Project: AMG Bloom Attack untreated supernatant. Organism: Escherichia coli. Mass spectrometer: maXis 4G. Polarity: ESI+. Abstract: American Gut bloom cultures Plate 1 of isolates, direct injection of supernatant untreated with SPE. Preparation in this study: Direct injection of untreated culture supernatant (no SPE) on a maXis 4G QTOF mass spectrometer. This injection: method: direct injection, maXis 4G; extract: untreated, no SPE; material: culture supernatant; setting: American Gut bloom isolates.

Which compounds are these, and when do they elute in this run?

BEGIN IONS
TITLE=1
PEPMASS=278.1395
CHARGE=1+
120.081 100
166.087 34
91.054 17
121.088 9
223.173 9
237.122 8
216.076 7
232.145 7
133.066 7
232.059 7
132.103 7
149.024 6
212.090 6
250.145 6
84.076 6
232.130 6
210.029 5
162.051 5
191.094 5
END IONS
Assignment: Likely formula C15H19NO4 ([M+H]+, ion C15H20NO4+). Likely class: Carboxylic acids and derivatives. Eluted at 3.5 min.
Peaks: 91.054 = C7H7+; 120.081 = C8H10N+; 133.066 = C9H9O+; 149.024 = C8H5O3+; 166.087 = C9H12NO2+; 250.145 = C14H20NO3+

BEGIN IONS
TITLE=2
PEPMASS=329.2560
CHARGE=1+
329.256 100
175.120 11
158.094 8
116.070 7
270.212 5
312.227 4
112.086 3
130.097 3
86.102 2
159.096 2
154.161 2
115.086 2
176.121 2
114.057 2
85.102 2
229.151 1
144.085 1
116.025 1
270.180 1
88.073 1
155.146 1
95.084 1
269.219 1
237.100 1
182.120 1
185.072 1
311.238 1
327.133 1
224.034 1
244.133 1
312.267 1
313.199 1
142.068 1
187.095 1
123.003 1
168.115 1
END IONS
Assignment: C16H32N4O3, [M+H]+: C10:0 N-Acyl Arginine or an isomer (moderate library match). CCCCCCCCCC(=O)NC(CCCN=C(N)N)C(=O)O. Eluted at 3.0 min.
Peaks: 85.102 = C6H13+; 115.086 = C5H11N2O+; 116.070 = C5H10NO2+; 130.097 = C5H12N3O+; 312.227 = C16H30N3O3+; 329.256 = C16H33N4O3+ precursor

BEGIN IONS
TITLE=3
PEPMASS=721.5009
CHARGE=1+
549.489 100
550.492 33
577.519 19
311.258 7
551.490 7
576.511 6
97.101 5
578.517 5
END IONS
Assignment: Likely formula C38H73O10P ([M+H]+, ion C38H74O10P+). Eluted at 7.5 min.
Peaks: 97.101 = C7H13+; 311.258 = C19H35O3+; 549.489 = C35H65O4+; 577.519 = C37H69O4+

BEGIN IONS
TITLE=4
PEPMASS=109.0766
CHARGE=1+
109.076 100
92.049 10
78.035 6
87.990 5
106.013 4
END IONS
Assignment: Likely formula C6H8N2 ([M+H]+, ion C6H9N2+). Eluted at 9.3 min.
Peaks: 78.035 = C5H4N+; 92.049 = C6H6N+; 109.076 = C6H9N2+ precursor
Structure candidates for C6H8N2 [M+H]+, most likely first: 0.30 O-Phenylenediamine, Nc1ccccc1N; 0.15 2-Picolylamine, NCc1ccccn1; 0.11 1,3-Benzenediamine, Nc1cccc(N)c1; 0.44 not listed

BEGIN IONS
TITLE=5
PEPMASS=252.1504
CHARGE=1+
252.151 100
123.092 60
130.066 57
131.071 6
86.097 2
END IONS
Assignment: Likely formula C16H17N3 ([M+H]+, ion C16H18N3+). Eluted at 3.4 min.
Peaks: 86.097 = C5H12N+; 123.092 = C7H11N2+; 130.066 = C9H8N+; 252.151 = C16H18N3+ precursor

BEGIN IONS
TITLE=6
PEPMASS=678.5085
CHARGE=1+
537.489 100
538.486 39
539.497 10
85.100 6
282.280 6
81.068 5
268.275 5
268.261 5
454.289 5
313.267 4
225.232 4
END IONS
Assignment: PE 31:0, C36H72NO8P, [M+H]+; phosphatidylethanolamine by its class-specific fragments. Eluted at 7.4 min.
Peaks: 85.100 = C6H13+; 282.280 = C18H36NO+; 537.489 = C34H65O4+; 538.486 = C33H64NO4+

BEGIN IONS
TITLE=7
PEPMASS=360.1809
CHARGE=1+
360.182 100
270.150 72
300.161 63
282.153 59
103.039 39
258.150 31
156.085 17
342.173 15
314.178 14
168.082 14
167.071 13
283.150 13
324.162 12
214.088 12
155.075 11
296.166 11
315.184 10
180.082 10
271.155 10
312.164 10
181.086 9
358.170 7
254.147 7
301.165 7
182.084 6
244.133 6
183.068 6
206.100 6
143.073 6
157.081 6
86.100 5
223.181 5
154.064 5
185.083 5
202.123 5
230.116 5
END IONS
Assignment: Likely formula C20H25NO5 ([M+H]+, ion C20H26NO5+). Eluted at 3.2 min.
Peaks: 103.039 = C4H7O3+; 167.071 = C9H11O3+; 181.086 = C10H13O3+; 202.123 = C13H16NO+; 214.088 = C13H12NO2+; 244.133 = C15H18NO2+; 258.150 = C16H20NO2+; 270.150 = C17H20NO2+; 296.166 = C19H22NO2+; 300.161 = C18H22NO3+; 315.184 = C19H25NO3+•; 360.182 = C20H26NO5+ precursor

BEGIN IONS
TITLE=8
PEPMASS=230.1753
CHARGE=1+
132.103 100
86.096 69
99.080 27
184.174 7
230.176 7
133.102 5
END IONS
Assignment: Likely formula C12H23NO3 ([M+H]+, ion C12H24NO3+). Likely class: Carboxylic acids and derivatives. Eluted at 3.2 min.
Peaks: 86.096 = C5H12N+; 99.080 = C6H11O+; 132.103 = C6H14NO2+; 133.102 = C10H13+; 230.176 = C12H24NO3+ precursor

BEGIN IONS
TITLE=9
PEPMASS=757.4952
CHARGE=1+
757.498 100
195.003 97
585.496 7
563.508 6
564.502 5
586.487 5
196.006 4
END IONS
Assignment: Best ion formula, uncertain: C39H75NaO10P+. Eluted at 9.9 min.
Peaks: 195.003 = C3H9NaO6P+; 585.496 = C33H71NaO4P+; 757.498 = C39H75NaO10P+ precursor
